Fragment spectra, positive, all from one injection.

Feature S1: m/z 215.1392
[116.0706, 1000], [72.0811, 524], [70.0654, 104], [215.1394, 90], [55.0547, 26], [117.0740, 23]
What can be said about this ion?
Neutral formula C10H18N2O3 ([M+H]+); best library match Valylproline, SMILES CC(C)C(N)C(=O)N1CCCC1C(=O)O. Compound class: Organic acids and derivatives / Carboxylic acids and derivatives. It comes off at 27 s.
Peaks:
  215.1394 = C10H19N2O3+ (precursor)
  116.0706 = C5H10NO2+ from *N1CCCC1C(=O)O
  72.0811 = C4H10N+ valine immonium
  70.0654 = C4H8N+ pyrrolinium (proline/pyrrolidine immonium)
  55.0547 = C4H7+ (loss of C6H12N2O3)

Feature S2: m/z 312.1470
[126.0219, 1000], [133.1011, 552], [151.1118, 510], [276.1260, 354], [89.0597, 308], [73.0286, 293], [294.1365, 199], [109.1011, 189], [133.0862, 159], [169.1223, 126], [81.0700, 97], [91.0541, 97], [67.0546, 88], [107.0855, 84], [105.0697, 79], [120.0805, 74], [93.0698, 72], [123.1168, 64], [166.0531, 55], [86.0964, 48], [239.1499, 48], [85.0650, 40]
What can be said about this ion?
Ion C12H26NO6S+, likely [M+H]+ of C12H25NO6S; structure open. It comes off at 31 s.
Peaks:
  294.1365 = C12H24NO5S+ (loss of H2O)
  276.1260 = C12H22NO4S+ (loss of 2 H2O)
  239.1499 = C10H23O6+ (loss of C2H3NS)
  169.1223 = C10H17O2+ (loss of C2H9NO4S)
  166.0531 = C5H12NO3S+ (loss of C7H14O3)
  151.1118 = C10H15O+ (loss of C2H11NO5S)
  133.1011 = C10H13+ (loss of C2H13NO6S)
  133.0862 = C6H13O3+ (loss of C6H13NO3S)
  126.0219 = C2H8NO3S+ (loss of C10H18O3)
  123.1168 = C9H15+ (loss of C3H11NO6S)
  120.0805 = C8H10N+ (loss of C4H16O6S)
  109.1011 = C8H13+
  107.0855 = C8H11+
  105.0697 = C8H9+
  93.0698 = C7H9+
  91.0541 = C7H7+
  89.0597 = C4H9O2+
  86.0964 = C5H12N+
  81.0700 = C6H9+
  73.0286 = C3H5O2+
  67.0546 = C5H7+

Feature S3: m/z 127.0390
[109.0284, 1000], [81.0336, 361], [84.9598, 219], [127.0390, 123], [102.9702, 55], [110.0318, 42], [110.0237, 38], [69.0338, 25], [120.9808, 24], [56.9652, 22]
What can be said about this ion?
Composition C6H7O3+; not identified further. It comes off at 32 s.
Peaks:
  127.0390 = C6H7O3+ (precursor)
  109.0284 = C6H5O2+ (loss of H2O)
  81.0336 = C5H5O+ (loss of CH2O2)

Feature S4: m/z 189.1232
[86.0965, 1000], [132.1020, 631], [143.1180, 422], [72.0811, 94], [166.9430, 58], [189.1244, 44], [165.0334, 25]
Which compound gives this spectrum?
Ion C8H17N2O3+, likely [M+H]+ of C8H16N2O3; structure open. Likely class: Carboxylic acids and derivatives. It comes off at 34 s.
Chance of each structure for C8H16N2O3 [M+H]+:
  Gly-Ile, CCC(C)C(NC(=O)CN)C(=O)O: 0.15
  Gly-Leu, CC(C)CC(NC(=O)CN)C(=O)O: 0.12
  something else: 0.73
Peaks:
  189.1244 = C8H17N2O3+ (precursor)
  143.1180 = C7H15N2O+ (loss of CH2O2)
  132.1020 = C6H14NO2+ (loss of C2H3NO)
  86.0965 = C5H12N+ (loss of C3H5NO3)
  72.0811 = C4H10N+ (loss of C4H7NO3)

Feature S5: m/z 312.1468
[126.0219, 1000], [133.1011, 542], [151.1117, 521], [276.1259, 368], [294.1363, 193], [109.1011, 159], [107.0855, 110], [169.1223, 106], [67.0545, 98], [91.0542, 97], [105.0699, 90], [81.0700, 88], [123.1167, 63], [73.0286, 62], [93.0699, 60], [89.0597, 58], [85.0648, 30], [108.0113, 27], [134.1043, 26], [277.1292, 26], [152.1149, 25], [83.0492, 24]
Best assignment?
Ion C12H26NO6S+, likely [M+H]+ of C12H25NO6S; structure open. Likely class: Fatty Acyls. It comes off at 41 s.
Peaks:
  294.1363 = C12H24NO5S+ (loss of H2O)
  276.1259 = C12H22NO4S+ (loss of 2 H2O)
  169.1223 = C10H17O2+ (loss of C2H9NO4S)
  151.1117 = C10H15O+ (loss of C2H11NO5S)
  133.1011 = C10H13+ (loss of C2H13NO6S)
  126.0219 = C2H8NO3S+ (loss of C10H18O3)
  123.1167 = C9H15+ (loss of C3H11NO6S)
  109.1011 = C8H13+
  107.0855 = C8H11+
  105.0699 = C8H9+
  93.0699 = C7H9+
  91.0542 = C7H7+
  89.0597 = C4H9O2+
  81.0700 = C6H9+
  73.0286 = C3H5O2+
  67.0545 = C5H7+

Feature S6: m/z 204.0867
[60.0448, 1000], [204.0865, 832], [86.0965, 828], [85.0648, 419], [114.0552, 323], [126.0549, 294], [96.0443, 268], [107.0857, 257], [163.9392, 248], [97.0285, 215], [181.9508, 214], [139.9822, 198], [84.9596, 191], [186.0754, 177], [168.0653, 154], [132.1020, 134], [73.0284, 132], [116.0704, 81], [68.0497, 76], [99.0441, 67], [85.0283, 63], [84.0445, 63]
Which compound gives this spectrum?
Composition C8H14NO5+; not identified further. It comes off at 43 s.
Peaks:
  204.0865 = C8H14NO5+ (precursor)
  186.0754 = C8H12NO4+ (loss of H2O)
  168.0653 = C8H10NO3+ (loss of 2 H2O)
  132.1020 = C6H14NO2+ (loss of C2O3)
  126.0549 = C6H8NO2+ (loss of C2H6O3)
  116.0704 = C5H10NO2+ (loss of C3H4O3)
  114.0552 = C5H8NO2+ (loss of C3H6O3)
  99.0441 = C5H7O2+ (loss of C3H7NO3)
  97.0285 = C5H5O2+ (loss of C3H9NO3)
  96.0443 = C5H6NO+ (loss of C3H8O4)
  86.0965 = C5H12N+ (loss of C3H2O5)
  85.0648 = C5H9O+ (loss of C3H5NO4)
  85.0283 = C4H5O2+ (loss of C4H9NO3)
  84.0445 = C4H6NO+ (loss of C4H8O4)
  73.0284 = C3H5O2+ (loss of C5H9NO3)
  68.0497 = C4H6N+ (loss of C4H8O5)
  60.0448 = C2H6NO+ (loss of C6H8O4)

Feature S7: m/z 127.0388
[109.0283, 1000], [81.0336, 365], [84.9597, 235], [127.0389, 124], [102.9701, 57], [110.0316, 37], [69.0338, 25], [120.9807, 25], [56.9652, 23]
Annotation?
Composition C6H7O3+; not identified further. It comes off at 43 s.
Peaks:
  127.0389 = C6H7O3+ (precursor)
  109.0283 = C6H5O2+ (loss of H2O)
  81.0336 = C5H5O+ (loss of CH2O2)

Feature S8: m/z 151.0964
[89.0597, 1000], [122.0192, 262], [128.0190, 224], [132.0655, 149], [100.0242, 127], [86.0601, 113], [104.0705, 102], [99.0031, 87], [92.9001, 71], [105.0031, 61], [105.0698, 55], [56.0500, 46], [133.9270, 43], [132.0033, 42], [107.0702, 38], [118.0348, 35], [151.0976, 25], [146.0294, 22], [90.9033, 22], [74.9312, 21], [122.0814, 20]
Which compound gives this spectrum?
Ion C6H15O4+, likely [M+H]+ of C6H14O4; structure open. Likely class: Organooxygen compounds. It comes off at 44 s.
Chance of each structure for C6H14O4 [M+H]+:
  Triethylene glycol, OCCOCCOCCO: 0.56
  something else: 0.44
Peaks:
  151.0976 = C6H15O4+ (precursor)
  89.0597 = C4H9O2+ (loss of C2H6O2)

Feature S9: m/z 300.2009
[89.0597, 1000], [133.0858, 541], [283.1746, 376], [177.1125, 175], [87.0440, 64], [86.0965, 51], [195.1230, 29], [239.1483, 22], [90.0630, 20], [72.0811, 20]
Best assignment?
Best structure, with high confidence: Hexaethylene glycol, OCCOCCOCCOCCOCCOCCO (C12H26O7, [M+NH4]+). Likely class: Organooxygen compounds. It comes off at 49 s.
Chance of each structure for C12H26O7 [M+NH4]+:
  Hexaethylene glycol, OCCOCCOCCOCCOCCOCCO: 0.94
  something else: 0.06
Peaks:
  283.1746 = C12H27O7+ (loss of NH3)
  133.0858 = C6H13O3+ from *CCOCCOCCO
  89.0597 = C4H9O2+ from *CCOCCO
  87.0440 = C4H7O2+

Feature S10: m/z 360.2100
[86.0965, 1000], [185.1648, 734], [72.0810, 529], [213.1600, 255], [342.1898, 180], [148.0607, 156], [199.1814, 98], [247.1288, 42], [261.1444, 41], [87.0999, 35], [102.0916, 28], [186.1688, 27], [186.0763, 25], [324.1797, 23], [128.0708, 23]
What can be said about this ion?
Ion C16H30N3O6+, likely [M+H]+ of C16H29N3O6; structure open. It comes off at 49 s.
Peaks:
  261.1444 = C11H21N2O5+ (loss of C5H9NO)
  247.1288 = C10H19N2O5+ (loss of C6H11NO)
  213.1600 = C11H21N2O2+ (loss of C5H9NO4)
  199.1814 = C11H23N2O+ (loss of C5H7NO5)
  185.1648 = C10H21N2O+ (loss of C6H9NO5)
  148.0607 = C5H10NO4+
  86.0965 = C5H12N+
  72.0810 = C4H10N+

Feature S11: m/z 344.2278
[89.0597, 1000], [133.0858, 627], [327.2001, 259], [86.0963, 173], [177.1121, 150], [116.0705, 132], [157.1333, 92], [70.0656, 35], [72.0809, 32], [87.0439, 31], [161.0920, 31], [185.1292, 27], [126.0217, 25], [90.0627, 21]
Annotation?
Best structure, with high confidence: heptaethylene glycol, OCCOCCOCCOCCOCCOCCOCCO (C14H30O8, [M+NH4]+). It comes off at 50 s.
Chance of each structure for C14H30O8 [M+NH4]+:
  heptaethylene glycol, OCCOCCOCCOCCOCCOCCOCCO: 0.93
  something else: 0.07
Peaks:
  327.2001 = C14H31O8+ (loss of NH3)
  177.1121 = C8H17O4+ from *CCOCCOCCOCCO
  133.0858 = C6H13O3+ from *CCOCCOCCO
  89.0597 = C4H9O2+ from *CCOCCO

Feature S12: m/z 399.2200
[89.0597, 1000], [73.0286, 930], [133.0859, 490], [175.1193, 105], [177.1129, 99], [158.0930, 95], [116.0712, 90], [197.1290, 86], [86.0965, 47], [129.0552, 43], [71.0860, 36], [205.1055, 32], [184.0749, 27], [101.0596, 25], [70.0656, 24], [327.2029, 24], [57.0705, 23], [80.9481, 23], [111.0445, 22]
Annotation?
Ion C17H35O10+, likely [M+H]+ of C17H34O10; structure open. It comes off at 51 s.
Chance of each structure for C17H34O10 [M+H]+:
  O=COCCOCCOCCOCCOCCOCCOCCOCCO (in silico): 0.17
  O=C(O)CCOCCOCCOCCOCCOCCOCCOCCO: 0.15
  something else: 0.68
Peaks:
  177.1129 = C8H17O4+
  133.0859 = C6H13O3+
  129.0552 = C6H9O3+
  89.0597 = C4H9O2+
  73.0286 = C3H5O2+

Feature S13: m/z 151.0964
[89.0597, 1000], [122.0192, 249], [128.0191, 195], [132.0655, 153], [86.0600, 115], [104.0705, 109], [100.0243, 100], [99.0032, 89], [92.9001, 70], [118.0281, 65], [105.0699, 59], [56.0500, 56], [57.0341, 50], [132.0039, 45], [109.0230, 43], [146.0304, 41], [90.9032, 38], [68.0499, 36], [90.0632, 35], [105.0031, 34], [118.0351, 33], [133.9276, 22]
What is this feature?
Ion C6H15O4+, likely [M+H]+ of C6H14O4; structure open. It comes off at 56 s.
Chance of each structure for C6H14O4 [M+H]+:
  Triethylene glycol, OCCOCCOCCO: 0.56
  something else: 0.44
Peaks:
  89.0597 = C4H9O2+ (loss of C2H6O2)
  57.0341 = C3H5O+ (loss of C3H10O3)

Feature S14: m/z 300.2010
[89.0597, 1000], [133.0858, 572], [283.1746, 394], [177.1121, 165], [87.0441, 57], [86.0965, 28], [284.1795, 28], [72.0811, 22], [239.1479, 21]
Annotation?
Best structure, with high confidence: Hexaethylene glycol, OCCOCCOCCOCCOCCOCCO (C12H26O7, [M+NH4]+). Likely class: Organooxygen compounds. It comes off at 60 s.
Chance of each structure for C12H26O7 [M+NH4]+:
  Hexaethylene glycol, OCCOCCOCCOCCOCCOCCO: 0.94
  something else: 0.06
Peaks:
  283.1746 = C12H27O7+ (loss of NH3)
  133.0858 = C6H13O3+ from *CCOCCOCCO
  89.0597 = C4H9O2+ from *CCOCCO
  87.0441 = C4H7O2+

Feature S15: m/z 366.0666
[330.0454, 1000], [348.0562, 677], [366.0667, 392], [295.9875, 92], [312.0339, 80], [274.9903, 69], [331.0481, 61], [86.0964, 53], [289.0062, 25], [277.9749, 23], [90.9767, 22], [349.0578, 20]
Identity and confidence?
Precursor ion composition C12H16NO12+; no structure assigned. It comes off at 60 s.
Peaks:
  366.0667 = C12H16NO12+ (precursor)
  348.0562 = C12H14NO11+ (loss of H2O)
  330.0454 = C12H12NO10+ (loss of 2 H2O)
  312.0339 = C12H10NO9+ (loss of 3 H2O)
  295.9875 = C7H6NO12+ (loss of C5H10)
  86.0964 = C5H12N+

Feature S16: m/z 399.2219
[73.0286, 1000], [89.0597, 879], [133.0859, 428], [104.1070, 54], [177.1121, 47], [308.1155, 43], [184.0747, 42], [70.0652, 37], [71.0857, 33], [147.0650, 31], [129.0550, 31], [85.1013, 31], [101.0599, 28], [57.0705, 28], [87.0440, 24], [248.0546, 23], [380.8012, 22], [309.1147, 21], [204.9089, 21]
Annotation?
Ion C17H35O10+, likely [M+H]+ of C17H34O10; structure open. It comes off at 62 s.
Chance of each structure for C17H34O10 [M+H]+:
  O=COCCOCCOCCOCCOCCOCCOCCOCCO (in silico): 0.17
  O=C(O)CCOCCOCCOCCOCCOCCOCCOCCO: 0.15
  something else: 0.68
Peaks:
  177.1121 = C8H17O4+
  133.0859 = C6H13O3+
  89.0597 = C4H9O2+
  73.0286 = C3H5O2+

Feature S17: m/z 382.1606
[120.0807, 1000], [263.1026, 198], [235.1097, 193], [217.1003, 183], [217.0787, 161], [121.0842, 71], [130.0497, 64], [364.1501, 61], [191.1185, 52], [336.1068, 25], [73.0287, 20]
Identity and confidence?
Ion C17H24N3O7+, likely [M+H]+ of C17H23N3O7; structure open. It comes off at 63 s.
Chance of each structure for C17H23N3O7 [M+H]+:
  Phe-Asp-Thr, CC(O)C(NC(=O)C(CC(=O)O)NC(=O)C(N)Cc1ccccc1)C(=O)O: 0.17
  something else: 0.83
Peaks:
  364.1501 = C17H22N3O6+ (loss of H2O)
  263.1026 = C13H15N2O4+ (loss of C4H9NO3)
  235.1097 = C15H13N3+•
  191.1185 = C11H15N2O+ (loss of C6H9NO6)
  130.0497 = C5H8NO3+
  120.0807 = C8H10N+

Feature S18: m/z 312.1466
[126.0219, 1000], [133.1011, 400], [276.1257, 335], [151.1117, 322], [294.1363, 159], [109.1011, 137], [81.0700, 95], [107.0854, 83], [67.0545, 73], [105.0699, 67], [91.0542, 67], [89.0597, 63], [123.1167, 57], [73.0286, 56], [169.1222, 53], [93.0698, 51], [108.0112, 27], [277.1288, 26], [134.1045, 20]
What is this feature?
Ion C12H26NO6S+, likely [M+H]+ of C12H25NO6S; structure open. Likely class: Fatty Acyls. It comes off at 63 s.
Peaks:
  294.1363 = C12H24NO5S+ (loss of H2O)
  276.1257 = C12H22NO4S+ (loss of 2 H2O)
  169.1222 = C10H17O2+ (loss of C2H9NO4S)
  151.1117 = C10H15O+ (loss of C2H11NO5S)
  133.1011 = C10H13+ (loss of C2H13NO6S)
  126.0219 = C2H8NO3S+ (loss of C10H18O3)
  123.1167 = C9H15+ (loss of C3H11NO6S)
  109.1011 = C8H13+
  107.0854 = C8H11+
  105.0699 = C8H9+
  93.0698 = C7H9+
  91.0542 = C7H7+
  89.0597 = C4H9O2+
  81.0700 = C6H9+
  73.0286 = C3H5O2+
  67.0545 = C5H7+

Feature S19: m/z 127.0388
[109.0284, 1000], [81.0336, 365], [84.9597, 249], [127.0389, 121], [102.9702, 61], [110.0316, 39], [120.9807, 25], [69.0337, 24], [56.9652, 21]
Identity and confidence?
Composition C6H7O3+; not identified further. It comes off at 65 s.
Peaks:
  127.0389 = C6H7O3+ (precursor)
  109.0284 = C6H5O2+ (loss of H2O)
  81.0336 = C5H5O+ (loss of CH2O2)

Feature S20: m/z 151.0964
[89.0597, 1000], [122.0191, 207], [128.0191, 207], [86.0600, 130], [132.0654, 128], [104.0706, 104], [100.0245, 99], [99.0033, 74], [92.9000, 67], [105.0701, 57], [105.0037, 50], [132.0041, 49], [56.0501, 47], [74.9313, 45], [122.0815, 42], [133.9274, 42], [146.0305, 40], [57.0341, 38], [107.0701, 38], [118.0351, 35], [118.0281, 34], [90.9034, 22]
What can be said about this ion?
Ion C6H15O4+, likely [M+H]+ of C6H14O4; structure open. Likely class: Organooxygen compounds. It comes off at 66 s.
Chance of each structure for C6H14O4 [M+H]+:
  Triethylene glycol, OCCOCCOCCO: 0.56
  something else: 0.44
Peaks:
  89.0597 = C4H9O2+ (loss of C2H6O2)

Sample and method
Source given for the study: environmental samples
Instrument: Q Exactive
Preparation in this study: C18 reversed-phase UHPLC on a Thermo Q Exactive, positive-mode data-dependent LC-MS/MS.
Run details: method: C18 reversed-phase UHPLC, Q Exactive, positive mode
Project: EMP 500 Metabolomics
